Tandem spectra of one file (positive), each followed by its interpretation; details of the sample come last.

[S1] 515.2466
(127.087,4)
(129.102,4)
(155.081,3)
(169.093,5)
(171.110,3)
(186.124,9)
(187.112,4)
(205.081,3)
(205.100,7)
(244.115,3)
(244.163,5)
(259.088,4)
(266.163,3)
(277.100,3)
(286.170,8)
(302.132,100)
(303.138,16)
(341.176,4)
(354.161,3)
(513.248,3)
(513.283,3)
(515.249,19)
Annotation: Ion C21H35N6O9+, likely [M+H]+ of C21H34N6O9; structure open. Estimated probability 0.90. Eluted at 1.1 min.
Peak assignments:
- 515.249 = precursor
- 286.170 = C8H24N5O6+
- 244.163 = C11H22N3O3+
- 205.100 = C16H13+
- 186.124 = C8H16N3O2+
- 129.102 = C6H13N2O+
- 127.087 = C6H11N2O+
Possible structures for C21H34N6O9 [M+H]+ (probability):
- 13% CC(C)C(NC(=O)C(N)CC(N)=O)C(=O)N1CCCC1C(=O)NCC(=O)NC(CCC(=O)O)C(=O)O (in silico)
- 87% none of these

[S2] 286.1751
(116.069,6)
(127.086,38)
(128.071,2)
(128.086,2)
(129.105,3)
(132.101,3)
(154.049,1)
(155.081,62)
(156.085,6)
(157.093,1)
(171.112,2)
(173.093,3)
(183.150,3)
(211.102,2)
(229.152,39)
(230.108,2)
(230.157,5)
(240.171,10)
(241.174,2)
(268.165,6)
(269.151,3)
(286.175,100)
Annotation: Ion C13H24N3O4+, likely [M+H]+ of C13H23N3O4; structure open. Estimated probability 0.95. Eluted at 1.4 min.
Peak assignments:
- 286.175 = precursor
- 269.151 = C13H21N2O4+
- 268.165 = C13H22N3O3+
- 240.171 = C12H22N3O2+
- 229.152 = C11H21N2O3+
- 183.150 = C10H19N2O+
- 173.093 = C7H13N2O3+
- 155.081 = C7H11N2O2+
- 132.101 = C6H14NO2+
- 127.086 = C6H11N2O+
- 116.069 = C5H10NO2+
Possible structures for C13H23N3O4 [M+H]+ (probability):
- 23% Gly-Pro-Leu, CC(C)CC(NC(=O)C1CCCN1C(=O)CN)C(=O)O
- 19% Gly-Pro-Ile, CCC(C)C(NC(=O)C1CCCN1C(=O)CN)C(=O)O
- 58% none of these

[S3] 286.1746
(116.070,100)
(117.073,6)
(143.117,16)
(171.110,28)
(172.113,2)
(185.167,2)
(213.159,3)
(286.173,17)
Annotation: Ion C13H24N3O4+, likely [M+H]+ of C13H23N3O4; structure open. Estimated probability 0.97. Eluted at 0.8 min.
Peak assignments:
- 286.173 = precursor
- 143.117 = C7H15N2O+
- 116.070 = C5H10NO2+
Possible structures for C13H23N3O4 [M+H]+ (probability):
- 14% Gly-Leu-Pro, CC(C)CC(NC(=O)CN)C(=O)N1CCCC1C(=O)O
- 9% Ala-Val-Pro, CC(N)C(=O)NC(C(=O)N1CCCC1C(=O)O)C(C)C
- 6% Gly-Ile-Pro, CCC(C)C(NC(=O)CN)C(=O)N1CCCC1C(=O)O
- 6% CC(C)CC(N)C(=O)NCC(=O)N1CCCC1C(=O)O
- 3% Val-Ala-Pro, CC(NC(=O)C(N)C(C)C)C(=O)N1CCCC1C(=O)O
- 62% none of these

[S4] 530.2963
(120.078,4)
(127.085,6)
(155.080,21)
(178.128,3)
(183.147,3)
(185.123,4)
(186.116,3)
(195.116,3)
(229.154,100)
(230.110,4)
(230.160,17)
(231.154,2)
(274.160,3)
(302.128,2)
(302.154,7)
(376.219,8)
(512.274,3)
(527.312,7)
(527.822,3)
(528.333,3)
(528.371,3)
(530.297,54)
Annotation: Ion C27H40N5O6+, likely [M+H]+ of C27H39N5O6; structure open. Estimated probability 0.95. Eluted at 3.3 min.
Peak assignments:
- 530.297 = precursor
- 229.154 = C11H21N2O3+
- 127.085 = C6H11N2O+
Possible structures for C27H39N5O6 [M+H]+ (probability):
- 45% CCC(C)C(NC(=O)C1CCCN1C(=O)C(Cc1ccccc1)NC(=O)C1CCCN1C(=O)CN)C(=O)O
- 14% CC(C)CC(NC(=O)C1CCCN1C(=O)C(Cc1ccccc1)NC(=O)C1CCCN1C(=O)CN)C(=O)O
- 41% none of these

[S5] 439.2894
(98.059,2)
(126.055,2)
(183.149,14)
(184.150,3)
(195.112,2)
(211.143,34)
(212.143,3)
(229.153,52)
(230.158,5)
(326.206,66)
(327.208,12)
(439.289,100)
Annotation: Ion C22H39N4O5+, likely [M+H]+ of C22H38N4O5; structure open. Class: Polypeptides. Estimated probability 1.00. Eluted at 2.8 min.
Peak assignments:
- 439.289 = precursor
- 326.206 = C16H28N3O4+
- 229.153 = C11H21N2O3+
- 211.143 = C11H19N2O2+
- 183.149 = C10H19N2O+
Possible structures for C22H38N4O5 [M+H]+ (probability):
- 9% CC(C)CC(N)C(=O)N1CCCC1C(=O)N1CCCC1C(=O)NC(CC(C)C)C(=O)O
- 7% CCC(C)C(N)C(=O)N1CCCC1C(=O)N1CCCC1C(=O)NC(CC(C)C)C(=O)O (in silico)
- 4% CCC(C)C(NC(=O)C1CCCN1C(=O)C1CCCN1C(=O)C(N)CC(C)C)C(=O)O (in silico)
- 4% CCC(C)C(N)C(=O)N1CCCC1C(=O)N1CCCC1C(=O)NC(C(=O)O)C(C)CC (in silico)
- 76% none of these

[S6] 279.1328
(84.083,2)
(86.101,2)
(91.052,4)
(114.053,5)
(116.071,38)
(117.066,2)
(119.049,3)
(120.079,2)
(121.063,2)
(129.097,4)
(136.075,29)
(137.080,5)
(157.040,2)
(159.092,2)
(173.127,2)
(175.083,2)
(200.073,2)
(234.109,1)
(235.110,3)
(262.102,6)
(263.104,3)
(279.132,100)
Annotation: C14H18N2O4, [M+H]+: tyrosyl-proline or an isomer (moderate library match). NC(Cc1ccc(O)cc1)C(=O)N1CCCC1C(=O)O. Eluted at 0.9 min.
Peak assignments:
- 279.132 = precursor
- 263.104 = C13H15N2O4+
- 136.075 = C8H10NO+
- 121.063 = C8H9O+
- 120.079 = C8H10N+
- 119.049 = C8H7O+
- 116.071 = C5H10NO2+
- 114.053 = C5H8NO2+
- 91.052 = C2H7N2O2+

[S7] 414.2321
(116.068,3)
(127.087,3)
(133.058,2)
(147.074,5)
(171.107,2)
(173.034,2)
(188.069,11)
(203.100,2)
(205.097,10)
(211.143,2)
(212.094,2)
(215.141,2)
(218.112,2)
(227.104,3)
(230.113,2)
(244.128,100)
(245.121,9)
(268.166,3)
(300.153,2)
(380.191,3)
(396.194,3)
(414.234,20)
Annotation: Ion C18H32N5O6+, likely [M+H]+ of C18H31N5O6; structure open. Class: Polypeptides. Estimated probability 0.92. Eluted at 1.0 min.
Peak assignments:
- 414.234 = precursor
- 244.128 = C10H18N3O4+
- 205.097 = C11H13N2O2+
Possible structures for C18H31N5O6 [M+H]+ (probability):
- 6% CC(N)C(=O)NC(C(=O)N1CCCC1C(=O)NC(CCC(N)=O)C(=O)O)C(C)C (in silico)
- 6% CCC(C)C(NC(=O)CN)C(=O)N1CCCC1C(=O)NC(CCC(N)=O)C(=O)O (in silico)
- 4% CC(C)CC(NC(=O)CN)C(=O)N1CCCC1C(=O)NC(CCC(N)=O)C(=O)O (in silico)
- 84% none of these

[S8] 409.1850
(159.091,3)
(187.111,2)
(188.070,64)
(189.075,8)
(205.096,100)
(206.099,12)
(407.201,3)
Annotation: Composition C22H25N4O4+; not identified further. Estimated probability 0.99. Eluted at 1.0 min.
Peak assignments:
- 205.096 = C11H13N2O2+
- 188.070 = C11H10NO2+

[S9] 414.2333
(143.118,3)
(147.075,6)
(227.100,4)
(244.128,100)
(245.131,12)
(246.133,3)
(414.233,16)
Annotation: Ion C18H32N5O6+, likely [M+H]+ of C18H31N5O6; structure open. Estimated probability 0.99. Eluted at 1.6 min.
Possible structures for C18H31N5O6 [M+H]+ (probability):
- 6% CC(N)C(=O)NC(C(=O)N1CCCC1C(=O)NC(CCC(N)=O)C(=O)O)C(C)C (in silico)
- 6% CCC(C)C(NC(=O)CN)C(=O)N1CCCC1C(=O)NC(CCC(N)=O)C(=O)O (in silico)
- 4% CC(C)CC(NC(=O)CN)C(=O)N1CCCC1C(=O)NC(CCC(N)=O)C(=O)O (in silico)
- 84% none of these

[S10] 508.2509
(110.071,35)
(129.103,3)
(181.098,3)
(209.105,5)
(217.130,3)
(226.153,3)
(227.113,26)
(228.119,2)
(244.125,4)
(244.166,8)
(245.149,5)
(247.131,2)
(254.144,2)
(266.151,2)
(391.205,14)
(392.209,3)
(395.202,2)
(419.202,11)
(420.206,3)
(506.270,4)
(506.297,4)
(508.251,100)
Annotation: Unassigned. Eluted at 2.1 min.

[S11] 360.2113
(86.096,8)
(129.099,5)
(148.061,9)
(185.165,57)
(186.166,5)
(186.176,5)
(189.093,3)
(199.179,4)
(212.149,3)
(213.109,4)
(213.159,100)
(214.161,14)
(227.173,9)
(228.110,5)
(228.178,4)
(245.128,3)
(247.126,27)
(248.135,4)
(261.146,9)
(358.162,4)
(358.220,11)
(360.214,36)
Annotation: Ion C16H30N3O6+, likely [M+H]+ of C16H29N3O6; structure open. Estimated probability 0.97. Eluted at 0.9 min.
Peak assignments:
- 360.214 = precursor
- 261.146 = C11H21N2O5+
- 247.126 = C10H19N2O5+
- 227.173 = C12H23N2O2+
- 213.159 = C11H21N2O2+
- 199.179 = C11H23N2O+
- 185.165 = C10H21N2O+
- 148.061 = C5H10NO4+
- 86.096 = C5H12N+
Possible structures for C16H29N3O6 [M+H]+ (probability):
- 7% Leu-Val-Glu, CC(C)CC(N)C(=O)NC(C(=O)NC(CCC(=O)O)C(=O)O)C(C)C
- 5% Val-Leu-Glu, CC(C)CC(NC(=O)C(N)C(C)C)C(=O)NC(CCC(=O)O)C(=O)O
- 88% none of these

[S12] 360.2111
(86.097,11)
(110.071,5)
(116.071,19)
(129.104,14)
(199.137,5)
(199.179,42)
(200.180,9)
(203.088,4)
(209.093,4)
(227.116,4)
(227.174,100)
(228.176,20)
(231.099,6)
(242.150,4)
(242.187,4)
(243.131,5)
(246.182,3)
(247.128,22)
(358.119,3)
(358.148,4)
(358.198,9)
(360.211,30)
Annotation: Ion C16H30N3O6+, likely [M+H]+ of C16H29N3O6; structure open. Estimated probability 0.97. Eluted at 1.6 min.
Peak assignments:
- 360.211 = precursor
- 247.128 = C10H19N2O5+
- 243.131 = C11H19N2O4+
- 227.174 = C12H23N2O2+
- 199.179 = C11H23N2O+
- 116.071 = C5H10NO2+
- 110.071 = C5H8N3+
- 86.097 = C5H12N+
Possible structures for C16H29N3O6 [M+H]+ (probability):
- 11% Leu-Leu-Asp, CC(C)CC(N)C(=O)NC(CC(C)C)C(=O)NC(CC(=O)O)C(=O)O
- 10% Ile-Ile-Asp, CCC(C)C(N)C(=O)NC(C(=O)NC(CC(=O)O)C(=O)O)C(C)CC
- 10% Leu-Ile-Asp, CCC(C)C(NC(=O)C(N)CC(C)C)C(=O)NC(CC(=O)O)C(=O)O
- 10% Ile-Leu-Asp, CCC(C)C(N)C(=O)NC(CC(C)C)C(=O)NC(CC(=O)O)C(=O)O
- 59% none of these

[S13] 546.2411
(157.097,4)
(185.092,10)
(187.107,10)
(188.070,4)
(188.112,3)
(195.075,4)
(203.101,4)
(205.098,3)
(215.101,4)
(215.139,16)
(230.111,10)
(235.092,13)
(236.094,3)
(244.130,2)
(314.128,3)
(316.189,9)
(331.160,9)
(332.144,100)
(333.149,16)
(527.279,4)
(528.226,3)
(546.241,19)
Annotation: Ion C22H36N5O11+, likely [M+H]+ of C22H35N5O11; structure open. Class: Polypeptides. Estimated probability 0.96. Eluted at 1.2 min.
Peak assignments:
- 546.241 = precursor
- 235.092 = C8H15N2O6+
- 215.139 = C10H19N2O3+
- 187.107 = C8H15N2O3+
- 185.092 = C8H13N2O3+
Possible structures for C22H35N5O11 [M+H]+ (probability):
- 11% CC(C)C(NC(=O)C(N)CC(=O)O)C(=O)N1CCCC1C(=O)NC(CO)C(=O)NC(CCC(=O)O)C(=O)O (in silico)
- 4% CC(C)C(N)C(=O)NC(CC(=O)O)C(=O)N1CCCC1C(=O)NC(CO)C(=O)NC(CCC(=O)O)C(=O)O (in silico)
- 85% none of these

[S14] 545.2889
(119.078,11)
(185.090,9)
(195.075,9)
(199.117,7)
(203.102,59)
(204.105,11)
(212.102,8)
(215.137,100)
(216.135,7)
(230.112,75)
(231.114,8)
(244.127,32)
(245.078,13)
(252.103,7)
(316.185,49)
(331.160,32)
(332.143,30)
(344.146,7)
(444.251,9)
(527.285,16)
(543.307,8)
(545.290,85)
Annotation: Ion C23H41N6O9+, likely [M+H]+ of C23H40N6O9; structure open. Estimated probability 0.95. Eluted at 1.4 min.
Peak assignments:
- 545.290 = precursor
- 527.285 = C23H39N6O8+
- 344.146 = C14H22N3O7+
- 252.103 = C16H14NO2+
- 230.112 = C9H16N3O4+
- 216.135 = C9H18N3O3+
- 212.102 = C9H14N3O3+
- 195.075 = C9H11N2O3+
Possible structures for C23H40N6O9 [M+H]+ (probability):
- 11% CC(C)C(NC(=O)C1CCCN1C(=O)C(NC(=O)C(CCC(N)=O)NC(=O)C(N)C(C)O)C(C)O)C(=O)O (in silico)
- 9% CCC(C)C(N)C(=O)NC(C(=O)NC(C(=O)NC(CC(N)=O)C(=O)N1CCCC1C(=O)O)C(C)O)C(C)O
- 80% none of these

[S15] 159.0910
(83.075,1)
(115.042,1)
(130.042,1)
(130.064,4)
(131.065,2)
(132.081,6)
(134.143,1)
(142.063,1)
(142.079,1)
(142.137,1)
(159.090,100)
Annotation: Composition C10H11N2+; not identified further. Estimated probability 1.00. Eluted at 1.1 min.
Peak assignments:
- 159.090 = precursor
- 142.063 = C10H8N+
- 132.081 = C9H10N+
- 130.064 = C9H8N+
Possible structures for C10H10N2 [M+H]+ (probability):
- 7% 1,2,3,4-tetrahydropyrrolo[2,3-b]indole, c1ccc2c3c([nH]c2c1)NCC3
- 6% 2-(1H-indol-3-yl)ethanimine, N=CCc1c[nH]c2ccccc12
- 4% 1,2,3,4-tetrahydropyrrolo[3,4-b]indole, c1ccc2c3c([nH]c2c1)CNC3
- 83% none of these

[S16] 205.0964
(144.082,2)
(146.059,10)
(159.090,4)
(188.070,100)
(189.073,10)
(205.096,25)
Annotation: Neutral formula C11H12N2O2 ([M+H]+); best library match Tryptophan, SMILES NC(Cc1c[nH]c2ccccc12)C(=O)O. The isomer O=C(O)CNCc1c[nH]c2ccccc12 fits about as well. Eluted at 0.9 min.
Peak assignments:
- 205.096 = precursor
- 188.070 = C11H10NO2+
- 159.090 = C10H11N2+
- 146.059 = C9H8NO+
- 144.082 = C10H10N+

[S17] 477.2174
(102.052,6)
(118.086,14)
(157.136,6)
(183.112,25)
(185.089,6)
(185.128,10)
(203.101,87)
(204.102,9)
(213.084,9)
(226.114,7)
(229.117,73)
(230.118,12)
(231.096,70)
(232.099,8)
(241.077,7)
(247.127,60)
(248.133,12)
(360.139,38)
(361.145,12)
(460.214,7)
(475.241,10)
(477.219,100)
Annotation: Ion C19H33N4O10+, likely [M+H]+ of C19H32N4O10; structure open. Estimated probability 0.93. Eluted at 0.9 min.
Peak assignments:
- 477.219 = precursor
- 360.139 = C14H22N3O8+
- 247.127 = C10H19N2O5+
- 231.096 = C9H15N2O5+
- 229.117 = C10H17N2O4+
- 203.101 = C8H15N2O4+
- 185.128 = C9H17N2O2+
- 183.112 = C9H15N2O2+
- 118.086 = C5H12NO2+
Possible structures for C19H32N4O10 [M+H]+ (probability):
- 13% CC(C)C(NC(=O)C(CCC(=O)O)NC(=O)C(CCC(=O)O)NC(=O)C(N)C(C)O)C(=O)O (in silico)
- 87% none of these

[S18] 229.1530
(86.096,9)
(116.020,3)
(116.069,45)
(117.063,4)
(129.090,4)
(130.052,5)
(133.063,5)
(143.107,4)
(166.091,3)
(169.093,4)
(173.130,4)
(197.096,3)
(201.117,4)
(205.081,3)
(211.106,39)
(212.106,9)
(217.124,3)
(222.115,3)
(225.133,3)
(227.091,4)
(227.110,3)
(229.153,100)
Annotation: Ion C11H21N2O3+, likely [M+H]+ of C11H20N2O3; structure open. Estimated probability 0.91. Eluted at 1.5 min.
Peak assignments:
- 229.153 = precursor
- 173.130 = C8H17N2O2+
- 143.107 = C8H15O2+
- 133.063 = C9H9O+
- 129.090 = C7H13O2+
- 116.069 = C5H10NO2+
- 86.096 = C5H12N+

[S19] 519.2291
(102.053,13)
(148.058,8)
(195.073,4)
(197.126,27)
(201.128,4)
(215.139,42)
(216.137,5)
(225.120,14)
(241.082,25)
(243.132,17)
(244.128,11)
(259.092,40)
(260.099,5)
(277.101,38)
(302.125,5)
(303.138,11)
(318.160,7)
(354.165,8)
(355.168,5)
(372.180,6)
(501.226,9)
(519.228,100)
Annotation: Ion C21H35N4O11+, likely [M+H]+ of C21H34N4O11; structure open. Estimated probability 0.93. Eluted at 1.1 min.
Peak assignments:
- 519.228 = precursor
- 354.165 = C16H24N3O6+
- 303.138 = C9H23N2O9+
- 302.125 = C13H20NO7+
- 259.092 = C10H15N2O6+
- 244.128 = C10H18N3O4+
- 241.082 = C10H13N2O5+
- 225.120 = C6H17N4O5+
- 216.137 = C14H18NO+
- 215.139 = C10H19N2O3+
- 201.128 = C14H17O+
- 195.073 = C4H11N4O5+
Possible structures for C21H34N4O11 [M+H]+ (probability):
- 15% CC(C)CC(NC(=O)C(N)CCC(=O)O)C(=O)NC(CCC(=O)O)C(=O)NC(CCC(=O)O)C(=O)O (in silico)
- 85% none of these

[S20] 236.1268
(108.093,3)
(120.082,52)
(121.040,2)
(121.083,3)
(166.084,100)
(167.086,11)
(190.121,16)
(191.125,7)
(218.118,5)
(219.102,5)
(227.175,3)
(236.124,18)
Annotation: Ion formula probably C13H18NO3+. Estimated probability 0.81. Eluted at 3.5 min.
Peak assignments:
- 219.102 = C13H15O3+
- 218.118 = C13H16NO2+
- 190.121 = C12H16NO+
- 166.084 = C9H12NO2+
- 120.082 = C8H10N+
Possible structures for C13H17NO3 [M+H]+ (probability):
- 29% 2-(2-methylpropanoylamino)-3-phenylpropanoic acid, CC(C)C(=O)NC(Cc1ccccc1)C(=O)O
- 16% Phe-C4:0, CCCC(=O)NC(Cc1ccccc1)C(=O)O
- 55% none of these

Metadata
Source: Staphylococcus epidermidis
Acquired on: maXis
Medium: Tryptic Soy Broth
Material: bacterial culture supernatant extract
Extract: methanol
Setting: healthy human skin isolate
Project: Staphylococcus healthy skin isolates
MassIVE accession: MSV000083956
